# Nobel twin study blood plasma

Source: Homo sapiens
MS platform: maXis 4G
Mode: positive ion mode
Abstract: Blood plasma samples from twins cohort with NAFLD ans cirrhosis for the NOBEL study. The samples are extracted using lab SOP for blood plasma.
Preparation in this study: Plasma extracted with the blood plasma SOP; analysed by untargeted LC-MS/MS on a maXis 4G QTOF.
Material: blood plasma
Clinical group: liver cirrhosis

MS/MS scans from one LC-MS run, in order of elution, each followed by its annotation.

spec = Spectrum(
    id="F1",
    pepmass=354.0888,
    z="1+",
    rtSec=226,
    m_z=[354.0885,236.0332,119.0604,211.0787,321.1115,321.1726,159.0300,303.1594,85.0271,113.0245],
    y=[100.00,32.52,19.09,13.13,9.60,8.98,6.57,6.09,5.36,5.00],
    assignment=["precursor","C12H8F2NS+","","C14H10FN+•","","","","","",""]
)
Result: Ion C16H15F3N3OS+, likely [M+H]+ of C16H14F3N3OS; structure open. Likely class: Benzimidazoles. Estimated probability 0.99.
Candidates for C16H14F3N3OS [M+H]+, with the chance of each: 47% Cc1c(OCC(F)(F)F)ccnc1CSc1nc2ccccc2[nH]1; 53% other

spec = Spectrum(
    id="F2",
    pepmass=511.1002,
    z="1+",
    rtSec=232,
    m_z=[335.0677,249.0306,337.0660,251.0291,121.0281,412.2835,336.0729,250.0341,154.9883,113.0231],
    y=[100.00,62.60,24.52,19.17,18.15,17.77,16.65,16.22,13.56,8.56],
    assignment=["C17H16ClO5+","C13H10ClO3+","","","C7H5O2+","","","","C7H4ClO2+","C5H5O3+"]
)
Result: Ion C23H24ClO11+, likely [M+H]+ of C23H23ClO11; structure open. Estimated probability 0.98.

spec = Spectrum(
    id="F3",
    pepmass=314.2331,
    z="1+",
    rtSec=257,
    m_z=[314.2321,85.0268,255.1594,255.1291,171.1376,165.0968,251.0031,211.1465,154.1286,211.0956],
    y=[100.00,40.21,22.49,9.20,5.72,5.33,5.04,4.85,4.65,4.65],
    assignment=["precursor","","C14H23O4+","","C10H19O2+","","","","",""]
)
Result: acylcarnitine; CAR 10:1; C17H31NO4; [M+H]+.

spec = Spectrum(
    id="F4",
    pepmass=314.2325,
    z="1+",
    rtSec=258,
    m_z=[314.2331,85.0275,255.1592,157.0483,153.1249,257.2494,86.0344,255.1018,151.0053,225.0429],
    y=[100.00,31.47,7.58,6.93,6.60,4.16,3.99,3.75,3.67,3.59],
    assignment=["precursor","C4H5O2+","C14H23O4+","C7H9O4+","","","","","",""]
)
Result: Composition C17H32NO4+; not identified further. Likely class: Fatty Acyls. Estimated probability 0.97.

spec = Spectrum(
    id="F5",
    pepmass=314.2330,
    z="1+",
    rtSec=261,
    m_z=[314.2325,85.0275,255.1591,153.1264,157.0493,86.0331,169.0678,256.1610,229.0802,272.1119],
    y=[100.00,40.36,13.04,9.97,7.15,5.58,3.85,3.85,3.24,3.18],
    assignment=["precursor","C4H5O2+","C14H23O4+","C10H17O+","C7H9O4+","","","","",""]
)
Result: Composition C17H32NO4+; not identified further. Likely class: Fatty Acyls. Estimated probability 0.97.

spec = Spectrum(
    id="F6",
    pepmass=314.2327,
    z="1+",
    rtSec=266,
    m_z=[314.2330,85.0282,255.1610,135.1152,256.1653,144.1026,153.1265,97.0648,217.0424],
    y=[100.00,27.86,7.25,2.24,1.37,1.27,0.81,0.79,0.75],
    assignment=["precursor","C4H5O2+","","","","","","",""]
)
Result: Composition C17H32NO4+; not identified further. Likely class: Fatty Acyls. Estimated probability 1.00.

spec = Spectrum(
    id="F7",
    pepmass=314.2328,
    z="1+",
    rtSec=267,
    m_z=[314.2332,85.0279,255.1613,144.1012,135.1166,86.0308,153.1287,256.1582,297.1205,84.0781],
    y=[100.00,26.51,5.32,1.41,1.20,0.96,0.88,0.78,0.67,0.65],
    assignment=["precursor","C4H5O2+","","C7H14NO2+","C10H15+","","","","",""]
)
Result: Composition C17H32NO4+; not identified further. Likely class: Fatty Acyls. Estimated probability 1.00.

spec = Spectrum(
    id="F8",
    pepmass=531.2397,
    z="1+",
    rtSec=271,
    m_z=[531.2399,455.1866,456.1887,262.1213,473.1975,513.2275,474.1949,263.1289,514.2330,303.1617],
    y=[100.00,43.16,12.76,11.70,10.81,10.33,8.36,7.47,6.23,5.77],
    assignment=["precursor","","","","C22H25F2N7O3+•","C23H27F2N10O2+","","","C23H28F2N10O2+•",""]
)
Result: Formula C23H28F2N10O3 ([M+H]+), rings plus double bonds: 14. No structure assigned.

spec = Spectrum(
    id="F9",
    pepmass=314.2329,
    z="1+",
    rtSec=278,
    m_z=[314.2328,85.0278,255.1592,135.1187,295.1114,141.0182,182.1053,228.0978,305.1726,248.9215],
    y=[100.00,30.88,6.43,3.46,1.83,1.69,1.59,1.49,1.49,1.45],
    assignment=["precursor","C4H5O2+","C14H23O4+","","","C6H5O4+","","","",""]
)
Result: Composition C17H32NO4+; not identified further. Likely class: Fatty Acyls. Estimated probability 0.97.

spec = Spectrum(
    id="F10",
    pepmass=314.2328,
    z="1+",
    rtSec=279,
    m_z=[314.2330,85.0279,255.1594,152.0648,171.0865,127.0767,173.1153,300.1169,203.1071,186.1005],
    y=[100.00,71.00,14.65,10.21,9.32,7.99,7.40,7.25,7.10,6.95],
    assignment=["precursor","C4H5O2+","C14H23O4+","","","","","","",""]
)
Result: Composition C17H32NO4+; not identified further. Likely class: Fatty Acyls. Estimated probability 0.98.

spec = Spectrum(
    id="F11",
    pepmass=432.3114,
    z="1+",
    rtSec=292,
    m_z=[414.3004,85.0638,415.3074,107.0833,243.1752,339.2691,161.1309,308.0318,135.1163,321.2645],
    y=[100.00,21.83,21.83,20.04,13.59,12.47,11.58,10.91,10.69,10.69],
    assignment=["C26H40NO3+","C5H9O+","C26H41NO3+•","","","","","","C10H15+","C20H35NO2+•"]
)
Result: Composition C26H42NO4+; not identified further. Estimated probability 0.96.

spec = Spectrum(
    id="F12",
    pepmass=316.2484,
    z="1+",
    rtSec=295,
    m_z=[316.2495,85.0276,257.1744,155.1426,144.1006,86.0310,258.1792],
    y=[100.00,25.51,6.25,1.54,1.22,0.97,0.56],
    assignment=["precursor","C4H5O2+","C14H25O4+","C10H19O+","C7H14NO2+","",""]
)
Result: [M+H]+ of CAR 10:0, C17H33NO4 (rule-based lipid annotation).

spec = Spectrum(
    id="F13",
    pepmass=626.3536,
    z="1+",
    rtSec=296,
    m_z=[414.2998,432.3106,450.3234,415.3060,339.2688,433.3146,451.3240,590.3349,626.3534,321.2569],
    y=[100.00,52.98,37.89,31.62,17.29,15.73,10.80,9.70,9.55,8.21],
    assignment=["C26H40NO3+","C26H42NO4+","","","","","","","precursor","C24H33+"]
)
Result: Ion C32H52NO11+, likely [M+H]+ of C32H51NO11; structure open. Likely class: Steroids and steroid derivatives. Estimated probability 0.96.
Candidates for C32H51NO11 [M+H]+, with the chance of each: 14% Glycochenodeoxycholic acid 3-glucuronide, CC(CCC(=O)NCC(=O)O)C1CCC2C3C(O)CC4CC(OC5OC(C(=O)O)C(O)C(O)C5O)CCC4(C)C3CCC12C; 8% CC(CCC(=O)NCC(=O)O)C1CCC2C3CCC4CC(OC5OC(C(=O)O)C(O)C(O)C5O)CCC4(C)C3CC(O)C12C (in silico); 78% other

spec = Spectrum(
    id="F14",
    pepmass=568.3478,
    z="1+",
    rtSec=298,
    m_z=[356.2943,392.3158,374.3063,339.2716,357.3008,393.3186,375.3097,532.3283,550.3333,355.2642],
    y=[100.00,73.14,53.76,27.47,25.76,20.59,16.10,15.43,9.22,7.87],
    assignment=["C24H38NO+","C24H42NO3+","","","C24H39NO+•","","","","",""]
)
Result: Ion C30H50NO9+, likely [M+H]+ of C30H49NO9; structure open. Likely class: Steroids and steroid derivatives. Estimated probability 0.93.
Candidates for C30H49NO9 [M+H]+, with the chance of each: 12% CC(CCC(N)=O)C1CCC2C3CCC4CC(OC5OC(C(=O)O)C(O)C(O)C5O)CCC4(C)C3CC(O)C12C (in silico); 88% other

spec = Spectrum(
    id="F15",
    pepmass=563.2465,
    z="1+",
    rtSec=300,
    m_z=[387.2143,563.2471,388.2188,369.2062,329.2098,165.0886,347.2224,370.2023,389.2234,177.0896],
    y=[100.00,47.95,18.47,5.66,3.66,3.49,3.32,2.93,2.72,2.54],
    assignment=["C21H32NaO5+","precursor","","C23H29O4+","","","","","",""]
)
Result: Ion C27H40NaO11+, likely [M+Na]+ of C27H40O11; structure open. Estimated probability 0.93.

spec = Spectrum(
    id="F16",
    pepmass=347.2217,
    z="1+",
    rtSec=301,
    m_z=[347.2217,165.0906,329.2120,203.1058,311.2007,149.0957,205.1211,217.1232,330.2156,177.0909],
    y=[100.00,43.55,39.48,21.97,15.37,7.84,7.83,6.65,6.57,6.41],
    assignment=["precursor","C10H13O2+","","C13H15O2+","C21H27O2+","C10H13O+","C13H17O2+","","","C11H13O2+"]
)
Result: Ion C21H31O4+, likely [M+H]+ of C21H30O4; structure open. Estimated probability 0.93.
Candidates for C21H30O4 [M+H]+, with the chance of each: 13% Cc1c(C)c2c(c(C)c1O)C=CC(C)(CCCC(C)CCC(=O)O)O2 (in silico); 87% other

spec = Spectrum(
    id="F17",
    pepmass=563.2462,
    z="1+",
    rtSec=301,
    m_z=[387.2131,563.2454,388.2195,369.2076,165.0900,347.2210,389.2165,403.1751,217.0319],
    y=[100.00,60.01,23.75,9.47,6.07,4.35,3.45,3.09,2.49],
    assignment=["C21H32NaO5+","precursor","","","C10H13O2+","C21H31O4+","","",""]
)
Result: Ion C27H40NaO11+, likely [M+Na]+ of C27H40O11; structure open. Estimated probability 0.92.

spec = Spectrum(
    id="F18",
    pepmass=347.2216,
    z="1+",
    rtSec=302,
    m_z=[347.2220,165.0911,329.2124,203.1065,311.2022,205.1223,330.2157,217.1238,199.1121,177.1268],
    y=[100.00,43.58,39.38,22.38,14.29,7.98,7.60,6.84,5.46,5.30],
    assignment=["precursor","C10H13O2+","","C13H15O2+","","C13H17O2+","","","C14H15O+","C12H17O+"]
)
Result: Ion C21H31O4+, likely [M+H]+ of C21H30O4; structure open. Estimated probability 0.93.
Candidates for C21H30O4 [M+H]+, with the chance of each: 13% Cc1c(C)c2c(c(C)c1O)C=CC(C)(CCCC(C)CCC(=O)O)O2 (in silico); 87% other

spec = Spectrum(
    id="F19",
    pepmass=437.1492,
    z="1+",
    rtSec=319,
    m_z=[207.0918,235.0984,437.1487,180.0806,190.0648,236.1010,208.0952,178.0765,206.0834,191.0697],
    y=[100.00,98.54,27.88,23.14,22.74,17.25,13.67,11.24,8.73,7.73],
    assignment=["C14H11N2+","C13H16ClN2+","precursor","C13H10N+","C14H8N+","","","C14H10+•","",""]
)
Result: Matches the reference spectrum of Losartan carboxylic acid. Formula C22H21ClN6O2, ion [M+H]+, structure CCCCc1nc(Cl)c(C(=O)O)n1Cc1ccc(-c2ccccc2-c2nn[nH]n2)cc1. Compound class: Benzene and substituted derivatives.

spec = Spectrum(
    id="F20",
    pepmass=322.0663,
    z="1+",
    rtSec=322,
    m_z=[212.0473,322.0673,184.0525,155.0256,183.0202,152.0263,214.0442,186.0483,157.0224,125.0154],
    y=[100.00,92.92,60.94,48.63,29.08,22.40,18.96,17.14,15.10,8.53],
    assignment=["C10H11ClNO2+","precursor","C9H11ClNO+","C8H8ClO+","C9H8ClO2+ (piece *C(C(=O)OC)c1ccccc1Cl)","C8H7ClN+","C10H13ClNS+","","","C7H6Cl+ chlorobenzyl"]
)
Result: [M+H]+ of Clopidogrel (C16H16ClNO2S); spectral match. COC(=O)C(c1ccccc1Cl)N1CCc2sccc2C1. Class: Organic acids and derivatives > Carboxylic acids and derivatives.

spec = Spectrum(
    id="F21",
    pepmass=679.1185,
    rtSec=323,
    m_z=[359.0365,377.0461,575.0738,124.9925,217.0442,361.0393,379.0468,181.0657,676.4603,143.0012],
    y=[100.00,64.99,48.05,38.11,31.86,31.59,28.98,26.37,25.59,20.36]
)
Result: Not annotated.

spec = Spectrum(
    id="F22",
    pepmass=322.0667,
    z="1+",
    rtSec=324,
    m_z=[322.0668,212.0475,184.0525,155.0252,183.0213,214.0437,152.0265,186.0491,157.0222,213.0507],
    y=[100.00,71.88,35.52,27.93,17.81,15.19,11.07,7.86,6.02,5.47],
    assignment=["precursor","C10H11ClNO2+","C9H11ClNO+","C8H8ClO+","C9H8ClO2+ (piece *C(C(=O)OC)c1ccccc1Cl)","C10H13ClNS+","C8H7ClN+","C12H10S+•","",""]
)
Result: [M+H]+ of Clopidogrel (C16H16ClNO2S); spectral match. COC(=O)C(c1ccccc1Cl)N1CCc2sccc2C1. Class: Organic acids and derivatives > Carboxylic acids and derivatives.

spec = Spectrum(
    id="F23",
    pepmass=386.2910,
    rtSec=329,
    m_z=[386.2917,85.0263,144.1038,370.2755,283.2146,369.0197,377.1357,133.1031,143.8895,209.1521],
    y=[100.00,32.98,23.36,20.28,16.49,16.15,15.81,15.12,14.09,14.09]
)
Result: Unassigned.

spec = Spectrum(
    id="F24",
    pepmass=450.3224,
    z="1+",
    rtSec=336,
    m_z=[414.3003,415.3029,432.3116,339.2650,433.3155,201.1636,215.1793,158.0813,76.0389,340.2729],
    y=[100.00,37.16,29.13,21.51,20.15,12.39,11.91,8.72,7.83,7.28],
    assignment=["C26H40NO3+","","","","","C15H21+","C16H23+","C7H12NO3+","C2H6NO2+",""]
)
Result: [M+H]+ of C26H43NO5: Glycoursodeoxycholic acid, CC(CCC(=O)NCC(=O)O)C1CCC2C3C(O)CC4CC(O)CCC4(C)C3CCC12C, or an isomer much like it. Likely class: Steroids and steroid derivatives. Estimated probability 0.95.

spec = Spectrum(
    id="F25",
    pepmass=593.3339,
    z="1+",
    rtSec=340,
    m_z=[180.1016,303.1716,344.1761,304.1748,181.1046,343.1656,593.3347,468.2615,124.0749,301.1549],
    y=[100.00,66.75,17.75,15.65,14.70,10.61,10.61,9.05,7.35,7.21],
    assignment=["C10H14NO2+","C20H21N3+•","C24H24O2+•","","","","precursor","","C7H10NO+","C17H21N2O3+"]
)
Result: Ion C33H45N4O6+, likely [M+H]+ of C33H44N4O6; structure open. Likely class: Tetrapyrroles and derivatives. Estimated probability 0.94.
Candidates for C33H44N4O6 [M+H]+, with the chance of each: 47% Urobilinogen, CCC1=C(C)C(Cc2[nH]c(Cc3[nH]c(CC4NC(=O)C(C)=C4CC)c(C)c3CCC(=O)O)c(CCC(=O)O)c2C)NC1=O; 14% CCC1=C(C)C(Cc2[nH]c(Cc3[nH]c(CC4NC(=O)C(CC)=C4C)c(C)c3CCC(=O)O)c(CCC(=O)O)c2C)NC1=O; 39% other

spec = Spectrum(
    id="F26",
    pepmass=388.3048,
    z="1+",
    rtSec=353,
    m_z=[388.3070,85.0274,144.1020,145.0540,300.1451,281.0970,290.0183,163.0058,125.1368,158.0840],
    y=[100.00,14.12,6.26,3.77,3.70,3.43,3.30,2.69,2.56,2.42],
    assignment=["precursor","C4H5O2+","C7H14NO2+","","","","","","",""]
)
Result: [M+H]+ of CAR 14:0;O, C21H41NO5 (rule-based lipid annotation).

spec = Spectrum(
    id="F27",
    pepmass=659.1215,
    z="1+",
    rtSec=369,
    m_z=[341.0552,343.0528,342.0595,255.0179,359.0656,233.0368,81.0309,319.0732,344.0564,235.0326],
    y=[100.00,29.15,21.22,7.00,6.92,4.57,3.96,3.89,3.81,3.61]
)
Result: Composition C34H30Cl2NaO8+; not identified further. Likely class: Benzene and substituted derivatives. Estimated probability 1.00.

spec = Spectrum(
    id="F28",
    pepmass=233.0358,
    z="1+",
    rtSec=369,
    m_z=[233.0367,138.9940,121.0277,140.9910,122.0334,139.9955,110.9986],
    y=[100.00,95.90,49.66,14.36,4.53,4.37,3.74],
    assignment=["precursor","C7H4ClO+","C7H5O2+","","","",""]
)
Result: Ion C13H10ClO2+, likely [M+H]+ of C13H9ClO2; structure open. Likely class: Benzene and substituted derivatives. Estimated probability 0.98.

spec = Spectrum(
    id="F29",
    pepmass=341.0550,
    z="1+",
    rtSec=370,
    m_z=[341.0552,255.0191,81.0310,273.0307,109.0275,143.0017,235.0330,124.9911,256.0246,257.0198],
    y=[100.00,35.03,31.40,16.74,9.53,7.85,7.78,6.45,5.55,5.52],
    assignment=["precursor","C15H8ClO2+","C3H6NaO+","C15H10ClO3+","C6H5O2+","","","","",""]
)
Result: [M+Na]+ of C17H15ClO4: Fenofibric acid, CC(C)(Oc1ccc(C(=O)c2ccc(Cl)cc2)cc1)C(=O)O, or an isomer much like it. Likely class: Benzene and substituted derivatives. Estimated probability 0.96.
Candidates for C17H15ClO4 [M+Na]+, with the chance of each: 50% Fenofibric acid, CC(C)(Oc1ccc(C(=O)c2ccc(Cl)cc2)cc1)C(=O)O; 50% other

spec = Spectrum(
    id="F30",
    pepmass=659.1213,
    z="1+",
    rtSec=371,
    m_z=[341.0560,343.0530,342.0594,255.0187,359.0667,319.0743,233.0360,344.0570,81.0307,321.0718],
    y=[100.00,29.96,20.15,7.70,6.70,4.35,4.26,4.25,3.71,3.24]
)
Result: Composition C34H30Cl2NaO8+; not identified further. Likely class: Benzene and substituted derivatives. Estimated probability 1.00.
